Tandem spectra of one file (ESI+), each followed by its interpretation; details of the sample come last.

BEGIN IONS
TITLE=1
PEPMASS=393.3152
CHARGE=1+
57.070 252 C4H9+
69.070 697 C5H9+
81.070 237 C6H9+
83.086 315 C6H11+
95.086 250 C7H11+
109.101 245 C8H13+
145.101 166
155.010 282
157.101 277 C12H13+
159.117 171
249.164 199 C19H21+
267.175 198 C19H23O+
375.305 375 C28H39+
393.314 999 C28H41O+ (precursor)
END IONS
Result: Ion formula C28H41O+; adduct and structure open. Observed at 415 s.

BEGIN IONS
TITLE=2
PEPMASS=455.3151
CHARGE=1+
69.070 473 C5H9+
81.070 608 C6H9+
95.085 999 C7H11+
107.085 782 C8H11+
109.101 948 C8H13+
119.085 542 C9H11+
121.065 739 C8H9O+
121.101 883
133.101 591
135.117 539
147.117 522
159.117 527
189.164 501 C14H21+
437.349 541
END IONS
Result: Ion formula C29H43O4+; adduct and structure open. Observed at 416 s.

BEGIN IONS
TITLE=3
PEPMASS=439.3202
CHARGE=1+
69.070 532 C5H9+
81.070 623 C6H9+
83.086 456 C6H11+
93.070 415 C7H9+
95.085 913 C7H11+
107.086 747 C8H11+
109.101 999 C8H13+
119.085 526 C9H11+
121.101 792
123.117 420
133.101 502
135.117 547
147.117 430
159.117 454
END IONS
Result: Ion formula C29H43O3+; adduct and structure open. Observed at 420 s.

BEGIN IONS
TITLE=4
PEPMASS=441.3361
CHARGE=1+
69.070 452 C5H9+
81.070 450 C6H9+
83.086 473 C6H11+
93.070 279 C7H9+
95.086 726 C7H11+
107.085 473 C8H11+
109.101 604 C8H13+
119.086 311 C9H11+
121.101 475
123.117 362
133.101 317
135.117 345
423.327 330 C29H43O2+
441.337 999 C29H45O3+ (precursor)
END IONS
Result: Ion formula C29H45O3+; adduct and structure open. Observed at 403 s.

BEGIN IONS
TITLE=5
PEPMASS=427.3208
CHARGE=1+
57.070 227 C4H9+
69.070 999 C5H9+
81.070 329 C6H9+
83.086 460 C6H11+
93.070 182 C7H9+
95.086 343 C7H11+
107.085 253 C8H11+
109.101 235 C8H13+
119.086 204 C9H11+
121.101 218
133.101 189
145.101 188
147.117 185
159.117 207
END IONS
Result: Level 3: related to the [M+H]+ ion of Ergosterol peroxide, CC(C)C(C)C=CC(C)C1CCC2C1(C)CCC1C23C=CC2(CC(O)CCC12C)OO3, with -H2 (-2.0157 Da). 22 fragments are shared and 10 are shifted. Ion C28H43O3+, neutral C28H42O3. Likely change: two fewer hydrogens (one more ring or double bond). The link is tentative. Observed at 430 s.

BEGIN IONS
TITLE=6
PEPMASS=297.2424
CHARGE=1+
57.070 200 C4H9+
67.055 328 C5H7+
69.070 218 C5H9+
71.086 287 C5H11+
81.070 481 C6H9+
83.086 182 C6H11+
95.086 488 C7H11+
97.101 228 C7H13+
99.080 184 C6H11O+
107.086 176 C8H11+
109.101 328 C8H13+
135.117 194
183.138 999 C11H19O2+
279.232 268 C18H31O2+
END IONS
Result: Ion formula C18H33O3+; adduct and structure open. Observed at 412 s.

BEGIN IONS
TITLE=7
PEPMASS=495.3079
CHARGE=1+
57.034 57 C3H5O+
57.070 239 C4H9+
69.070 52 C5H9+
71.086 212 C5H11+
81.070 111 C6H9+
83.086 69 C6H11+
85.101 128 C6H13+
95.085 176 C7H11+
97.101 80 C7H13+
98.984 144 H4O4P+
109.101 92 C8H13+
155.010 540 C3H8O5P+
341.305 999 C21H41O3+
477.293 84
END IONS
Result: Ion formula C24H48O8P+; adduct and structure open. Class: Glycerophospholipids. Observed at 422 s.

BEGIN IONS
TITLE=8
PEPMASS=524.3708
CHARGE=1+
60.081 61 C3H10N+
86.097 214 C5H12N+
104.107 863 C5H14NO+
125.000 70 C2H6O4P+
184.073 999 C5H15NO4P+
506.360 37
524.371 88 C26H55NO7P+ (precursor)
END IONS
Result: LPC 18:0, C26H54NO7P, [M+H]+; lysophosphatidylcholine by its class-specific fragments. The spectrum gives chain length, not branching or attachment site. Observed at 415 s.

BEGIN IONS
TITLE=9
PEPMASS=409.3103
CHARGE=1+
69.070 925 C5H9+
81.070 597 C6H9+
83.086 569 C6H11+
95.086 999 C7H11+
105.070 450 C8H9+
107.086 727 C8H11+
109.101 606 C8H13+
121.101 520
133.101 436
145.101 426
147.117 537
187.112 423 C13H15O+
203.180 541 C15H23+
409.308 741 C28H41O2+ (precursor)
END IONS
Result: Ion formula C28H41O2+; adduct and structure open. Class: Steroids and steroid derivatives. Observed at 407 s.

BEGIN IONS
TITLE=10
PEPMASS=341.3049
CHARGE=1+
55.055 74 C4H7+
57.034 160 C3H5O+
57.070 514 C4H9+
67.055 82 C5H7+
69.070 127 C5H9+
71.086 418 C5H11+
81.070 201 C6H9+
83.086 143 C6H11+
85.101 255 C6H13+
95.086 310 C7H11+
97.101 144 C7H13+
109.101 207 C8H13+
123.117 84
341.306 999 C21H41O3+ (precursor)
END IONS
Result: Ion formula C21H41O3+; adduct and structure open. Class: Glycerolipids. Observed at 413 s.

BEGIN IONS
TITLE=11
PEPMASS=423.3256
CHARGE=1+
69.070 356 C5H9+
81.070 352 C6H9+
83.086 297 C6H11+
93.070 235 C7H9+
95.086 519 C7H11+
107.086 479 C8H11+
109.101 478 C8H13+
119.085 232 C9H11+
121.101 464
123.117 299
135.117 275
173.096 261 C12H13O+
191.179 229 C14H23+
423.324 999 C29H43O2+ (precursor)
END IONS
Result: Ion formula C29H43O2+; adduct and structure open. Class: Prenol lipids. Observed at 417 s.

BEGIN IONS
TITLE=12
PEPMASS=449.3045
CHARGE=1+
95.085 378 C7H11+
107.086 288 C8H11+
109.101 300 C8H13+
119.085 325 C9H11+
121.101 247
133.101 267
145.101 237
159.117 282
173.133 265
187.148 281 C14H19+
201.164 248 C15H21+
403.299 320 C29H39O+
405.316 324
449.305 999 C30H41O3+ (precursor)
END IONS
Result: Level 3: related to the [M+H-H2O]+ ion of enoxolone, CC1(C(=O)O)CCC2(C)CCC3(C)C(=CC(=O)C4C5(C)CCC(O)C(C)(C)C5CCC43C)C2C1, with -H4 (-4.0313 Da). (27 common, 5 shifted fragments) That gives C30H41O3+. The link is tentative. Observed at 429 s.

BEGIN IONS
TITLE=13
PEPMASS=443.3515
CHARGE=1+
69.070 178 C5H9+
81.070 421 C6H9+
83.086 152 C6H11+
95.086 436 C7H11+
97.101 155 C7H13+
107.086 123 C8H11+
109.101 234 C8H13+
123.117 137
137.132 156 C10H17+
149.096 138 C10H13O+
163.112 126 C11H15O+
165.091 999 C10H13O2+
425.342 126 C29H45O2+
443.353 535 C29H47O3+ (precursor)
END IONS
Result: Ion formula C29H47O3+; adduct and structure open. Observed at 427 s.

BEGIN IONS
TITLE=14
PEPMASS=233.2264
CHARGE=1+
67.055 507 C5H7+
69.070 107 C5H9+
79.054 228 C6H7+
81.070 578 C6H9+
83.086 99 C6H11+
93.070 405 C7H9+
95.086 579 C7H11+
107.085 286 C8H11+
109.101 221 C8H13+
121.101 999
135.117 883
149.132 283 C11H17+
151.148 134 C11H19+
233.226 788 C17H29+ (precursor)
END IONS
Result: Ion formula C17H29+; adduct and structure open. Observed at 430 s.

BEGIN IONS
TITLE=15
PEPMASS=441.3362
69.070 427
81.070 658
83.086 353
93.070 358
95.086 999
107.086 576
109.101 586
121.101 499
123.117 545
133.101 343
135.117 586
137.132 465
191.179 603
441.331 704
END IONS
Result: Unknown. Observed at 427 s.

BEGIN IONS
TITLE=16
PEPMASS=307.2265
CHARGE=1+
67.055 130 C5H7+
69.070 158 C5H9+
81.070 196 C6H9+
93.070 141 C7H9+
95.086 162 C7H11+
105.070 180 C8H9+
107.086 130 C8H11+
131.085 136 C10H11+
133.101 218
145.101 146
147.117 180
257.190 157 C18H25O+
275.201 999 C18H27O2+
307.227 779 C19H31O3+ (precursor)
END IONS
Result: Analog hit: FA 18:2;O3 | [M+H-2H2O]+ | delta +14.0157 | +CH2. 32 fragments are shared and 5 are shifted. Ion formula C19H31O3+. Most simply one more CH2 (methylated form or homolog), position undetermined. The scaffold is a hypothesis. Observed at 413 s.

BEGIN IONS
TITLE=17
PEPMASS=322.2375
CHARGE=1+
71.086 546 C5H11+
97.101 210 C7H13+
99.080 422 C6H11O+
107.086 168 C8H11+
125.096 350 C8H13O+
135.080 124 C9H11O+
138.128 85 C9H16N+
153.091 90 C9H13O2+
164.107 476 C10H14NO+
192.138 999 C12H18NO+
203.128 214
224.164 98 C13H22NO2+
290.211 611 C18H28NO2+
322.238 346 C19H32NO3+ (precursor)
END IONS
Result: Ion C19H32NO3+, likely [M+H]+ of C19H31NO3; structure open. Class: Organooxygen compounds. Observed at 421 s.

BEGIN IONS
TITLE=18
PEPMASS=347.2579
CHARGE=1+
93.070 277 C7H9+
95.086 472 C7H11+
101.060 271 C5H9O2+
107.086 428 C8H11+
109.101 922 C8H13+
119.086 321 C9H11+
121.101 650
133.101 305
135.117 299
139.075 255 C8H11O2+
147.117 282
203.179 999 C15H23+
329.248 466 C22H33O2+
347.258 832 C22H35O3+ (precursor)
END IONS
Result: Ion formula C22H35O3+; adduct and structure open. Observed at 403 s.

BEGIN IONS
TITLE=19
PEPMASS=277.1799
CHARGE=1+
73.065 264 C4H9O+
79.054 390 C6H7+
81.070 509 C6H9+
93.070 591 C7H9+
95.086 635 C7H11+
107.086 954 C8H11+
119.086 305 C9H11+
121.101 553
133.101 304
135.117 634
137.060 999 C8H9O2+
147.117 298
175.148 706 C13H19+
277.180 654 C17H25O3+ (precursor)
END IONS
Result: Ion formula C17H25O3+; adduct and structure open. Observed at 410 s.

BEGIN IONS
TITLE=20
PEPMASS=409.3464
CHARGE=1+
69.070 771 C5H9+
81.070 588 C6H9+
83.086 407 C6H11+
95.086 986 C7H11+
105.070 443 C8H9+
107.086 514 C8H11+
109.101 684 C8H13+
119.085 402 C9H11+
121.101 467
133.101 392
147.117 513
159.117 385
203.179 600 C15H23+
409.347 999 C29H45O+ (precursor)
END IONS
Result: Ion formula C29H45O+; adduct and structure open. Observed at 408 s.

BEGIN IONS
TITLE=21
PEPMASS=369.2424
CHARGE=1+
95.086 55 C7H11+
97.065 59 C6H9O+
155.086 57 C12H11+
157.101 45 C12H13+
173.096 91 C12H13O+
181.101 50 C14H13+
183.117 45 C14H15+
195.117 100 C15H15+
213.127 45 C15H17O+
251.180 49 C19H23+
295.206 102 C21H27O+
319.206 42 C23H27O+
337.216 48 C23H29O2+
369.242 999 C24H33O3+ (precursor)
END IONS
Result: Ion formula C24H33O3+; adduct and structure open. Observed at 417 s.

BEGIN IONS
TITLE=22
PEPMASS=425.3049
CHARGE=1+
69.070 999 C5H9+
81.070 553 C6H9+
83.086 650 C6H11+
93.070 289 C7H9+
95.086 695 C7H11+
105.070 285 C8H9+
107.086 448 C8H11+
109.101 527 C8H13+
119.085 292 C9H11+
121.101 379
123.117 294
133.101 399
147.117 315
173.096 309 C12H13O+
END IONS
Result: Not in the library, but it fragments like Ergosterol peroxide (CC(C)C(C)C=CC(C)C1CCC2C1(C)CCC1C23C=CC2(CC(O)CCC12C)OO3) offset by -4.0313 = -H4. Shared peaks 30, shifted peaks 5. Likely C28H40O3, observed as [M+H]+. Reads as four fewer hydrogens (two more double bonds or rings). Treat the relationship as a lead only. Observed at 406 s.

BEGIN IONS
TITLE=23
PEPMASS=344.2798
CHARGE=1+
57.070 61 C4H9+
69.070 102 C5H9+
76.040 999 C2H6NO2+
81.070 91 C6H9+
83.086 94 C6H11+
95.086 101 C7H11+
97.101 106 C7H13+
107.085 45 C8H11+
109.101 54 C8H13+
121.101 109
135.117 95
149.132 47 C11H17+
233.226 61 C17H29+
326.269 166 C19H36NO3+
END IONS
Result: Ion formula C19H38NO4+; adduct and structure open. Class: Carboxylic acids and derivatives. Observed at 409 s.

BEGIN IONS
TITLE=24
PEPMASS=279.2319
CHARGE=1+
57.070 288 C4H9+
67.055 846 C5H7+
69.070 118 C5H9+
71.086 131 C5H11+
81.070 999 C6H9+
93.070 122 C7H9+
95.086 890 C7H11+
109.101 779 C8H13+
121.101 141
123.117 354
127.112 122 C8H15O+
135.117 146
169.122 316 C10H17O2+
279.232 585 C18H31O2+ (precursor)
END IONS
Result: Ion formula C18H31O2+; adduct and structure open. Class: Fatty Acyls. Observed at 410 s.

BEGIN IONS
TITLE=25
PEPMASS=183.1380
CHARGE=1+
55.055 149 C4H7+
57.070 197 C4H9+
67.055 108 C5H7+
68.997 113 C3HO2+
69.070 97 C5H9+
71.013 719 C3H3O2+
81.034 64 C5H5O+
81.070 179 C6H9+
93.070 50 C7H9+
95.085 141 C7H11+
99.044 168 C5H7O2+
113.060 280 C6H9O2+
127.075 120 C7H11O2+
183.138 999 C11H19O2+ (precursor)
END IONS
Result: Ion formula C11H19O2+; adduct and structure open. Observed at 414 s.

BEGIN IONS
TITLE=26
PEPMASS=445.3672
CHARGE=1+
69.070 335 C5H9+
81.070 395 C6H9+
83.086 229 C6H11+
95.086 291 C7H11+
107.085 236 C8H11+
109.101 317 C8H13+
173.096 190
175.112 305 C12H15O+
191.106 544
269.190 218
287.200 489
409.347 283 C29H45O+
427.357 999 C29H47O2+
445.369 375 C29H49O3+ (precursor)
END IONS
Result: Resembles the [M+H-H2O]+ spectrum of cholestan-6-oxo-3,5-diol (LMST01010126) (CC(C)CCCC(C)C1CCC2C3CC(=O)C4(O)CC(O)CCC4(C)C3CCC12C, m/z 401.3414); the precursor differs by +C2H4O. (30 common, 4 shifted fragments) That gives C29H49O3+. The formula is firmer than the structure. Observed at 419 s.

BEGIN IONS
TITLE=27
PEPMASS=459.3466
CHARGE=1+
69.070 997 C5H9+
81.070 507 C6H9+
83.086 803 C6H11+
93.070 317 C7H9+
95.086 696 C7H11+
97.101 286 C7H13+
107.086 463 C8H11+
109.101 595 C8H13+
119.085 307 C9H11+
121.101 417
133.101 457
135.117 364
441.338 604 C29H45O3+
459.344 999 C29H47O4+ (precursor)
END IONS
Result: Level 3: related to the [M+H]+ ion of Ergosterol peroxide, CC(C)C(C)C=CC(C)C1CCC2C1(C)CCC1C23C=CC2(CC(O)CCC12C)OO3, with +CH2O (+30.0106 Da). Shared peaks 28, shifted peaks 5. So [M+H]+ of C29H46O4. The formula is firmer than the structure. Observed at 418 s.

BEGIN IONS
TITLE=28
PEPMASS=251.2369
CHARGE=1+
57.034 290 C3H5O+
57.070 253 C4H9+
67.055 337 C5H7+
69.070 294 C5H9+
71.086 269 C5H11+
81.070 541 C6H9+
83.086 185 C6H11+
95.086 943 C7H11+
97.101 135 C7H13+
109.101 407 C8H13+
121.101 201
141.127 148 C9H17O+
169.159 999 C11H21O+
251.237 816 C17H31O+ (precursor)
END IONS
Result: Ion formula C17H31O+; adduct and structure open. Class: Organooxygen compounds. Observed at 414 s.

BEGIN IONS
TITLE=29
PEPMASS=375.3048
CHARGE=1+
57.070 76 C4H9+
69.070 457 C5H9+
83.086 121 C6H11+
95.086 41 C7H11+
157.101 107 C12H13+
195.117 63 C15H15+
209.132 92 C16H17+
211.148 51 C16H19+
223.148 91 C17H19+
235.148 87 C18H19+
249.164 295 C19H21+
250.171 177 C19H22+•
251.179 172 C19H23+
375.305 999 C28H39+ (precursor)
END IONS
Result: Ion formula C28H39+; adduct and structure open. Observed at 414 s.

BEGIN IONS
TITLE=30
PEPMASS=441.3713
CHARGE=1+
69.070 559 C5H9+
81.070 654 C6H9+
83.086 511 C6H11+
93.070 351 C7H9+
95.086 999 C7H11+
107.086 637 C8H11+
109.101 822 C8H13+
119.085 433 C9H11+
121.101 604
123.117 410
133.101 474
135.117 579
161.132 356
423.322 420
END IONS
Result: Ion formula C30H49O2+; adduct and structure open. Class: Prenol lipids. Observed at 426 s.
Structure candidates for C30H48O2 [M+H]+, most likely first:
- allobetulone, CC1(C)CCC23CCC4(C)C(CCC5C6(C)CCC(=O)C(C)(C)C6CCC54C)C2C1OC3 0.08
- Betulinaldehyde, C=C(C)C1CCC2(C=O)CCC3(C)C(CCC4C5(C)CCC(O)C(C)(C)C5CCC43C)C12 0.04
- CC1(C)CCC23CCC4(C)C(CCC5C6(C)C(=O)CCC(C)(C)C6CCC54C)C2C1OC3 0.04
- C=C(C=O)C1CCC2(C)CCC3(C)C(CCC4C5(C)CCC(O)C(C)(C)C5CCC43C)C12 0.03
- other 0.81

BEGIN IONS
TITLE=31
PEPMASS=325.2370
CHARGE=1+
55.055 35
67.055 39
71.086 129
81.070 50 C6H9+
83.086 42 C6H11+
95.086 50 C7H11+
97.101 105 C7H13+
99.080 87 C6H11O+
107.086 66 C8H11+
125.096 121 C8H13O+
135.081 35
275.200 62 C18H27O2+
293.211 999 C18H29O3+
307.227 133 C19H31O3+
END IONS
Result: Level 3: related to FA 18:3;O2, with +CH2 (+14.0157 Da). 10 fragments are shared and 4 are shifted. Likely C19H32O4, observed as [M+H]+. The formula is firmer than the structure. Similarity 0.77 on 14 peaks. Observed at 412 s.

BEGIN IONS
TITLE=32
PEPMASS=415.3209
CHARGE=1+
81.070 146 C6H9+
95.086 109 C7H11+
107.085 95 C8H11+
109.101 112 C8H13+
119.086 130 C9H11+
121.101 79
127.112 84 C8H15O+
133.101 108
135.117 117
147.117 101
159.117 111
175.112 77
397.311 115 C27H41O2+
415.322 999 C27H43O3+ (precursor)
END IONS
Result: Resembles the [M+H-H2O]+ spectrum of 24-oxocholesterol (LMST01010133) (CC(C)C(=O)CCC(C)C1CCC2C3CC=C4CC(O)CCC4(C)C3CCC12C, m/z 383.3308); the precursor differs by +O2. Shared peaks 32, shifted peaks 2. That gives C27H43O3+. Reads as two more oxygens. Treat the relationship as a lead only. Observed at 407 s.

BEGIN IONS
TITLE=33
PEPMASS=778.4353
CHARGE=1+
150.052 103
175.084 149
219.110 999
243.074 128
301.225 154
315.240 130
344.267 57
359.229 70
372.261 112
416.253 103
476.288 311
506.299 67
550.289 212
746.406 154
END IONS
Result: Unknown. Observed at 427 s.

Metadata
Source given for the study: environmental samples
Mass spectrometer: Q Exactive
Preparation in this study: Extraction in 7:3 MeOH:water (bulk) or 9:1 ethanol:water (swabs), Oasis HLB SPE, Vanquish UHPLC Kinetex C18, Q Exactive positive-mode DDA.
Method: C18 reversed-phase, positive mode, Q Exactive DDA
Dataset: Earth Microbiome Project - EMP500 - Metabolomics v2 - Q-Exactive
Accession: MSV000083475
